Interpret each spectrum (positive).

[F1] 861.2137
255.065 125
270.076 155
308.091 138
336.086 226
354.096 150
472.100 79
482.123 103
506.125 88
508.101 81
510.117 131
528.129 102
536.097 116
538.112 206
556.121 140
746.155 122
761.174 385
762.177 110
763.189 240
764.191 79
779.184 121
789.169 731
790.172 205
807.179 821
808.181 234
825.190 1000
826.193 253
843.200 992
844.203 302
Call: Unknown. tR 6.2 min.

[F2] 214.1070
57.070 106 (C4H9+)
85.065 73 (C5H9O+)
86.096 62 (C5H12N+)
95.085 44 (C7H11+)
172.097 1000 (C8H14NO3+ (loss of C2H2O))
173.100 47
196.096 49 (C10H14NO3+ (loss of H2O))
214.107 365 (precursor)
Call: Ion formula C10H16NO4+; adduct and structure open. tR 6.2 min.

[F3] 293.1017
86.060 79
201.091 64 (C13H13O2+ (loss of C2H4O4))
213.091 52 (C14H13O2+ (loss of CH4O4))
229.086 231 (C14H13O3+ (loss of CH2O2 + H2O))
231.101 43 (C14H15O3+ (loss of CH2O3))
239.070 72 (C15H11O3+ (loss of 3 H2O))
257.080 1000 (C15H13O4+ (loss of 2 H2O))
258.084 73
274.079 65
275.091 274 (C15H15O5+ (loss of H2O))
293.102 41 (precursor)
Call: Level 3: C15H16O6 | [M+H]+ | Altenuene or isomer | COc1cc(O)c2c(c1)C1=CC(O)C(O)CC1(C)OC2=O. tR 6.2 min.

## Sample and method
Organism or sample type: Alternaria
MS platform: Q Exactive
Extract: ethyl acetate
Method: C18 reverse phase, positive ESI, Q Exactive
Time: 3 weeks
Material: fungal culture extract
Dataset: Chemical and Genetic Fungal Diversity
